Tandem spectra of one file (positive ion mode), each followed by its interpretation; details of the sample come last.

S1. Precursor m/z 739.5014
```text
459.3586 (16) [C28H47N2O3+]
263.1387 (11) [C14H19N2O3+]
233.1651 (4) [C14H21N2O+]
120.0809 (30) [C8H10N+]
116.0707 (28) [C5H10NO2+]
86.0966 (100) [C5H12N+]
```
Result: C42H67N4O7+; most likely C42H66N4O7 as [M+H]+. No structure assigned. Class: Carboxylic acids and derivatives. Eluted at 7.6 min.
Structure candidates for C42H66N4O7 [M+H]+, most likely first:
- CCCCCC=CCC=CCCCCCCCC(=O)NC(C(=O)NC(C(=O)NC(Cc1ccccc1)C(=O)N1CCCC1C(=O)O)C(C)CC)C(C)O (in silico), p=0.18
- other, p=0.82

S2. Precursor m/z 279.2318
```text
279.2317 (52) [C18H31O2+ precursor]
238.7300 (4)
210.9218 (8)
192.9112 (18)
173.1326 (5)
159.1170 (6)
151.1495 (4)
149.0236 (23)
147.1169 (5) [C11H15+]
137.1328 (21) [C10H17+]
135.1172 (16) [C10H15+]
133.1010 (4) [C10H13+]
123.1171 (49) [C9H15+]
121.1017 (5) [C9H13+]
109.1013 (67) [C8H13+]
107.0859 (15) [C8H11+]
95.0856 (100) [C7H11+]
93.0703 (5) [C7H9+]
81.0701 (98) [C6H9+]
69.0704 (6) [C5H9+]
67.0546 (84) [C5H7+]
57.0703 (5) [C4H9+]
```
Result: Composition C18H31O2+; not identified further. Class: Fatty Acyls. Eluted at 7.6 min.

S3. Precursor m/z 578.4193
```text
578.4203 (10) [C30H61NO7P+ precursor]
184.0735 (100) [C5H15NO4P+]
124.9997 (7) [C2H6O4P+]
104.1071 (96) [C5H14NO+]
86.0966 (21) [C5H12N+]
```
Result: lysophosphatidylcholine; LPC 22:1; C30H60NO7P; [M+H]+. Eluted at 7.6 min.

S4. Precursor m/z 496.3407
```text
341.3055 (10) [C21H41O3+]
184.0736 (100) [C5H15NO4P+]
155.0106 (12) [C3H8O5P+]
125.0002 (6) [C2H6O4P+]
104.1070 (77) [C5H14NO+]
98.9846 (5) [H4O4P+]
86.0967 (16) [C5H12N+]
69.0704 (6) [C5H9+]
62.0605 (6) [C2H8NO+]
57.0704 (6) [C4H9+]
```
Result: Level 3: LPC 16:0 | C24H50NO7P | [M+H]+. Eluted at 7.6 min.

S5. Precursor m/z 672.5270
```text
459.2812 (7) [C20H43O11+]
177.1123 (15) [C8H17O4+]
133.0861 (66) [C6H13O3+]
89.0599 (100) [C4H9O2+]
87.0443 (10) [C4H7O2+]
```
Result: C34H74NO11+; most likely C34H70O11 as [M+NH4]+. No structure assigned. Class: Organooxygen compounds. Eluted at 7.6 min.
Structure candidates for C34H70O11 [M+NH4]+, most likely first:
- CCCCCCCCCCCCCCOCCOCCOCCOCCOCCOCCOCCOCCOCCOCCO, p=0.28
- CCCCCCCCCCCCC(C)OCCOCCOCCOCCOCCOCCOCCOCCOCCOCCO (in silico), p=0.05
- other, p=0.67

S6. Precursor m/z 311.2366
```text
311.2359 (100) [C22H31O+ precursor]
293.2266 (47) [C22H29+ (loss of H2O)]
269.2258 (6) [C20H29+ (loss of C2H2O)]
267.2097 (8)
251.1797 (6) [C19H23+ (loss of C3H8O)]
223.1482 (3) [C17H19+ (loss of C5H12O)]
213.1638 (3) [C16H21+ (loss of C6H10O)]
211.1479 (3) [C16H19+]
209.1318 (3) [C16H17+]
197.1312 (3)
183.1159 (6)
171.1168 (6) [C13H15+]
157.1009 (3) [C12H13+]
145.1003 (3)
131.0851 (3) [C10H11+]
109.1011 (3) [C8H13+]
95.0855 (7) [C7H11+]
91.0540 (3) [C7H7+]
83.0856 (5) [C6H11+]
81.0699 (8) [C6H9+]
71.0857 (7) [C5H11+]
67.0544 (6) [C5H7+]
```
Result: Composition C22H31O+; not identified further. Eluted at 7.7 min.

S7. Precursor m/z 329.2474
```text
329.2476 (100) [C22H33O2+ precursor]
201.1638 (9) [C15H21+]
187.1482 (8) [C14H19+]
175.1482 (11) [C13H19+]
173.1326 (10) [C13H17+]
161.1326 (14) [C12H17+]
159.1170 (9) [C12H15+]
147.1170 (13) [C11H15+]
145.1013 (12) [C11H13+]
135.1168 (11) [C10H15+]
133.1012 (14) [C10H13+]
131.0856 (13) [C10H11+]
121.1012 (17) [C9H13+]
119.0856 (13) [C9H11+]
109.1013 (9) [C8H13+]
107.0856 (12) [C8H11+]
105.0700 (9) [C8H9+]
95.0856 (13) [C7H11+]
93.0700 (15) [C7H9+]
91.0543 (8) [C7H7+]
81.0701 (14) [C6H9+]
67.0546 (10) [C5H7+]
```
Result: Composition C22H33O2+; not identified further. Class: Fatty Acyls. Eluted at 7.7 min.

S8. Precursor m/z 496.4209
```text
283.1751 (40) [C12H27O7+]
195.1228 (4) [C8H19O5+]
184.0736 (19)
177.1122 (16)
133.0861 (60)
104.1070 (12)
89.0598 (100)
```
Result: C26H58NO7+; most likely C26H54O7 as [M+NH4]+. No structure assigned. Class: Organooxygen compounds. Eluted at 7.7 min.
Structure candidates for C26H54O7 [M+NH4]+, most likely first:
- 3,6,9,12,15,18-Hexaoxadotriacontan-1-ol, CCCCCCCCCCCCCCOCCOCCOCCOCCOCCOCCO, p=0.30
- CCCCCCCCCCCCC(C)OCCOCCOCCOCCOCCOCCO (in silico), p=0.07
- other, p=0.63

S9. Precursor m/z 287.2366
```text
287.2368 (100) [C20H31O+ precursor]
269.2264 (59) [C20H29+ (loss of H2O)]
263.8905 (16)
243.2103 (11) [C18H27+ (loss of C2H4O)]
240.8749 (8)
235.8958 (16)
213.1633 (9) [C16H21+ (loss of C4H10O)]
203.1798 (10) [C15H23+ (loss of C5H8O)]
199.1486 (10) [C15H19+ (loss of C5H12O)]
187.1483 (9) [C14H19+]
185.1330 (9) [C14H17+]
171.1171 (15) [C13H15+]
161.0958 (8) [C11H13O+]
157.1011 (14) [C12H13+]
145.1015 (11) [C11H13+]
133.1008 (9) [C10H13+]
131.0856 (24) [C10H11+]
117.0701 (18) [C9H9+]
105.0700 (22) [C8H9+]
95.0856 (8) [C7H11+]
71.0859 (11) [C5H11+]
57.0703 (9) [C4H9+]
```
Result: Composition C20H31O+; not identified further. Eluted at 7.8 min.

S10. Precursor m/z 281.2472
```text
263.2371 (39) [C18H31O+ (loss of H2O)]
245.2269 (85) [C18H29+ (loss of 2 H2O)]
221.2267 (45) [C16H29+ (loss of C2H4O2)]
161.1323 (31)
147.1166 (41) [C11H15+]
135.1171 (44) [C10H15+]
133.1015 (33) [C10H13+]
123.1168 (53) [C9H15+]
121.1014 (35) [C9H13+]
119.0857 (31) [C9H11+]
111.1168 (41) [C8H15+]
109.1013 (88) [C8H13+]
107.0856 (40) [C8H11+]
97.1010 (76) [C7H13+]
95.0856 (100) [C7H11+]
83.0857 (77) [C6H11+]
81.0700 (92) [C6H9+]
71.0859 (46) [C5H11+]
69.0702 (83) [C5H9+]
67.0547 (49) [C5H7+]
57.0704 (52) [C4H9+]
55.0547 (36) [C4H7+]
```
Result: Composition C18H33O2+; not identified further. Class: Fatty Acyls. Eluted at 7.8 min.

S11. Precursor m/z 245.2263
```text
245.2265 (100) [C18H29+ precursor]
189.1640 (13) [C14H21+ (loss of C4H8)]
175.1484 (21) [C13H19+ (loss of C5H10)]
163.1482 (13) [C12H19+ (loss of C6H10)]
161.1326 (24) [C12H17+ (loss of C6H12)]
149.1327 (14) [C11H17+ (loss of C7H12)]
147.1170 (23) [C11H15+ (loss of C7H14)]
135.1169 (10) [C10H15+]
133.1013 (27) [C10H13+]
123.1169 (8) [C9H15+]
121.1013 (18) [C9H13+]
119.0856 (21) [C9H11+]
109.1013 (11) [C8H13+]
107.0857 (13) [C8H11+]
105.0700 (14) [C8H9+]
95.0856 (22) [C7H11+]
93.0701 (13) [C7H9+]
91.0543 (11) [C7H7+]
81.0701 (19) [C6H9+]
69.0702 (6) [C5H9+]
67.0546 (9) [C5H7+]
57.0704 (6) [C4H9+]
```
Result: Composition C18H29+; not identified further. Eluted at 7.8 min.

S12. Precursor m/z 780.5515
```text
597.4865 (20)
184.0732 (38)
146.9819 (100) [C2H5NaO4P+]
95.0856 (5) [C7H11+]
86.0966 (46) [C5H12N+]
81.0702 (9) [C6H9+]
71.0857 (5) [C5H11+]
67.0546 (5) [C5H7+]
57.0704 (5) [C4H9+]
```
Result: C42H80NNaO8P+; most likely C42H80NO8P as [M+Na]+. No structure assigned. Class: Glycerophospholipids. Eluted at 7.9 min.

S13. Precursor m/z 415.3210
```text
415.3238 (17) [C27H43O3+ precursor]
191.1065 (53) [C12H15O2+]
177.0913 (80) [C11H13O2+]
175.1109 (10)
163.0755 (41) [C10H11O2+]
161.0961 (8) [C11H13O+]
151.0752 (6) [C9H11O2+]
147.0805 (4) [C10H11O+]
137.0598 (100) [C8H9O2+]
135.1168 (5) [C10H15+]
109.0650 (7) [C7H9O+]
97.1014 (4) [C7H13+]
97.0651 (14) [C6H9O+]
95.0855 (6) [C7H11+]
91.9299 (4)
83.0858 (5) [C6H11+]
81.0700 (6) [C6H9+]
69.0703 (7) [C5H9+]
```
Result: Composition C27H43O3+; not identified further. Class: Prenol lipids. Eluted at 7.9 min.
Structure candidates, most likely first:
- Cc1cc(O)cc2c1OC(C)(CCCC(C)CCCC(C)CCCC(C)C(=O)O)CC2 as [M+H-H2O]+, p=0.24
- CC(C)=CCC(=O)C(C)CCCC(C)CCCC1(C)CCc2cc(O)cc(C)c2O1 as [M+H]+ (in silico), p=0.04
- other, p=0.72

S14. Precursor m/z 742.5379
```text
602.5250 (16)
601.5200 (100) [C39H69O4+]
461.3724 (8)
135.1173 (9) [C10H15+]
123.1170 (10) [C9H15+]
121.1011 (8) [C9H13+]
120.0808 (27) [C8H10N+]
116.0714 (14) [C5H10NO2+]
109.1018 (12) [C8H13+]
107.0857 (9) [C8H11+]
97.1013 (9) [C7H13+]
95.0856 (50) [C7H11+]
93.0700 (21) [C7H9+]
86.0966 (70)
83.0857 (20) [C6H11+]
81.0701 (49) [C6H9+]
79.0544 (8) [C6H7+]
71.0860 (15) [C5H11+]
69.0701 (17) [C5H9+]
67.0547 (33) [C5H7+]
57.0705 (7) [C4H9+]
55.0548 (7) [C4H7+]
```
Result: Lipid: PE 36:3 (C41H76NO8P, [M+H]+). Eluted at 8.0 min.

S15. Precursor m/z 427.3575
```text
427.3583 (9) [C29H47O2+ precursor]
205.1225 (13) [C13H17O2+]
203.1071 (9) [C13H15O2+]
191.1073 (10) [C12H15O2+]
165.0912 (100) [C10H13O2+]
163.1117 (5) [C11H15O+]
149.0965 (10) [C10H13O+]
97.1013 (5) [C7H13+]
95.0858 (5) [C7H11+]
83.0856 (12) [C6H11+]
81.0701 (6) [C6H9+]
69.0702 (28) [C5H9+]
57.0703 (11) [C4H9+]
```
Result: Composition C29H47O2+; not identified further. Class: Prenol lipids. Eluted at 8.0 min.

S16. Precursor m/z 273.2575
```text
273.2578 (100) [C20H33+ precursor]
217.1951 (20) [C16H25+ (loss of C4H8)]
203.1796 (19) [C15H23+ (loss of C5H10)]
189.1642 (22) [C14H21+ (loss of C6H12)]
177.1645 (18) [C13H21+ (loss of C7H12)]
175.1482 (13) [C13H19+ (loss of C7H14)]
163.1486 (19) [C12H19+]
161.1328 (20) [C12H17+]
149.1324 (41) [C11H17+]
147.1168 (14) [C11H15+]
137.1325 (12) [C10H17+]
135.1174 (27) [C10H15+]
123.1170 (29) [C9H15+]
121.1013 (28) [C9H13+]
119.0859 (6) [C9H11+]
109.1015 (42) [C8H13+]
107.0855 (22) [C8H11+]
105.0700 (6) [C8H9+]
95.0857 (36) [C7H11+]
93.0702 (14) [C7H9+]
81.0701 (28) [C6H9+]
69.0703 (13) [C5H9+]
```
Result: Composition C20H33+; not identified further. Eluted at 8.0 min.

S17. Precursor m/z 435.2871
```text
187.0371 (10) [C4H12O6P+]
169.0262 (100) [C4H10O5P+]
123.1169 (5) [C9H15+]
112.9999 (98) [CH6O4P+]
109.1015 (10) [C8H13+]
97.1012 (7) [C7H13+]
95.0856 (19) [C7H11+]
83.0857 (9) [C6H11+]
81.0701 (14) [C6H9+]
69.0703 (8) [C5H9+]
67.0546 (7) [C5H7+]
57.0340 (4) [C3H5O+]
```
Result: C22H44O6P+; most likely C22H43O6P as [M+H]+. No structure assigned. Eluted at 8.1 min.
Structure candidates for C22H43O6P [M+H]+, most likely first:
- CCCCCCCCC=CCCCCCCC=COCC(O)COP(=O)(O)OC (in silico), p=0.15
- other, p=0.85

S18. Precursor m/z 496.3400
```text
496.3398 (7) [C24H51NO7P+ precursor]
468.7993 (5)
320.9862 (5)
215.1640 (4) [C12H23O3+]
208.0540 (5)
184.0737 (100) [C5H15NO4P+]
180.8899 (5)
155.0105 (19) [C3H8O5P+]
124.0735 (4)
119.0369 (5)
104.1072 (75) [C5H14NO+]
98.9844 (6) [H4O4P+]
89.0600 (10)
86.0965 (11) [C5H12N+]
75.0106 (4)
```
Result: Level 3: LPC 16:0 | C24H50NO7P | [M+H]+. Eluted at 8.1 min.

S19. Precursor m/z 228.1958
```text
211.1268 (15)
210.1845 (14) [C13H24NO+ (loss of H2O)]
193.1584 (15) [C13H21O+ (loss of H2O + NH3)]
175.1485 (27) [C13H19+ (loss of 2 H2O + NH3)]
133.1010 (25) [C10H13+ (loss of C3H13NO2)]
112.9997 (13)
109.1013 (52) [C8H13+]
97.1014 (13) [C7H13+]
95.0857 (100) [C7H11+]
91.0544 (11) [C7H7+]
87.9531 (11)
83.0857 (51) [C6H11+]
81.0701 (45) [C6H9+]
69.0702 (29) [C5H9+]
67.0545 (28) [C5H7+]
55.0548 (19) [C4H7+]
```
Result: Composition C13H26NO2+; not identified further. Eluted at 8.2 min.

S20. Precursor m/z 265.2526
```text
265.2526 (100) [C18H33O+ precursor]
247.2424 (40) [C18H31+ (loss of H2O)]
163.1487 (10) [C12H19+]
151.1481 (6) [C11H19+]
149.1327 (23) [C11H17+]
135.1173 (30) [C10H15+]
123.1172 (6) [C9H15+]
121.1014 (34) [C9H13+]
111.1172 (22) [C8H15+]
111.0806 (10) [C7H11O+]
109.1013 (32) [C8H13+]
107.0857 (20) [C8H11+]
97.1011 (44) [C7H13+]
95.0856 (60) [C7H11+]
93.0698 (17) [C7H9+]
83.0858 (41) [C6H11+]
81.0701 (53) [C6H9+]
71.0859 (15) [C5H11+]
69.0702 (46) [C5H9+]
67.0545 (29) [C5H7+]
57.0704 (23) [C4H9+]
55.0548 (23) [C4H7+]
```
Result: Composition C18H33O+; not identified further. Class: Fatty Acyls. Eluted at 8.3 min.

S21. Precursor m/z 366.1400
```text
290.6860 (6)
204.0871 (50) [C8H14NO5+]
186.0764 (100) [C8H12NO4+]
168.0660 (13) [C8H10NO3+]
144.0657 (72) [C6H10NO3+]
138.0550 (55) [C7H8NO2+]
131.1070 (6) [C7H15O2+]
126.0550 (40) [C6H8NO2+]
98.0599 (7) [C5H8NO+]
97.0285 (9) [C5H5O2+]
96.0447 (8) [C5H6NO+]
60.0449 (11) [C2H6NO+]
```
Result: Composition C14H24NO10+; not identified further. Class: Organooxygen compounds. Eluted at 8.4 min.

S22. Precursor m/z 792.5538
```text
652.5378 (21)
651.5357 (100) [C43H71O4+]
341.3065 (17) [C21H41O3+]
184.0734 (17) [C5H15NO4P+]
131.0855 (30) [C10H11+]
119.0857 (30) [C9H11+]
117.0699 (26) [C9H9+]
109.1013 (29) [C8H13+]
107.0857 (19) [C8H11+]
105.0700 (31) [C8H9+]
97.1013 (19) [C7H13+]
95.0856 (63) [C7H11+]
93.0699 (44) [C7H9+]
91.0543 (54) [C7H7+]
85.1014 (33) [C6H13+]
83.0856 (23) [C6H11+]
81.0701 (57) [C6H9+]
79.0545 (43) [C6H7+]
71.0858 (45) [C5H11+]
69.0702 (20) [C5H9+]
67.0546 (48) [C5H7+]
57.0704 (53) [C4H9+]
```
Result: Composition C45H79NO8P+; not identified further. Class: Glycerophospholipids. Eluted at 8.4 min.

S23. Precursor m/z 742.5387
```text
682.6955 (6)
602.5245 (7)
601.5196 (100) [C39H69O4+]
163.1493 (6) [C12H19+]
135.1168 (6) [C10H15+]
123.1167 (7) [C9H15+]
121.1013 (9) [C9H13+]
109.1014 (28) [C8H13+]
107.0856 (8) [C8H11+]
97.1014 (6) [C7H13+]
95.0857 (58) [C7H11+]
93.0702 (27) [C7H9+]
91.0547 (8) [C7H7+]
83.0857 (11) [C6H11+]
81.0702 (49) [C6H9+]
79.0543 (19) [C6H7+]
71.0860 (18) [C5H11+]
69.0701 (24) [C5H9+]
67.0548 (40) [C5H7+]
59.0496 (6) [C3H7O+]
57.0704 (35) [C4H9+]
55.0547 (7) [C4H7+]
```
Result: Fragments are those of a phosphatidylethanolamine. Mass fits PE 36:3, C41H76NO8P, as [M+H]+. Eluted at 8.5 min.

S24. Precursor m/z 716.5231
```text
653.0506 (5)
575.5041 (31) [C37H67O4+]
184.0735 (100) [C5H15NO4P+]
121.1011 (5) [C9H13+]
109.1012 (7) [C8H13+]
107.0854 (5) [C8H11+]
95.0856 (17) [C7H11+]
86.0965 (5) [C5H12N+]
85.1011 (4) [C6H13+]
81.0703 (9) [C6H9+]
71.0859 (4) [C5H11+]
67.0545 (19) [C5H7+]
59.0497 (39) [C3H7O+]
59.0109 (4)
57.0704 (8) [C4H9+]
57.0340 (7) [C3H5O+]
```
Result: Composition C39H75NO8P+; not identified further. Class: Glycerophospholipids. Eluted at 8.6 min.

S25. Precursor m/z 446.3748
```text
429.3691 (9)
428.3658 (100) [C27H46N3O+ (loss of H2O)]
205.1233 (15) [C13H17O2+]
165.0913 (100) [C10H13O2+]
164.0836 (43) [C10H12O2+•]
```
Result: Ion C27H48N3O2+; neutral C27H47N3O2, RDBE 6; structure open. Eluted at 8.7 min.

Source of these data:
Organism or sample type: Mus musculus
MS platform: Q Exactive
Method: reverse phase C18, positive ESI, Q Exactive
Extract: methanol-water (1:1)
Data set: ABX 3D Mouse Plates 1-16
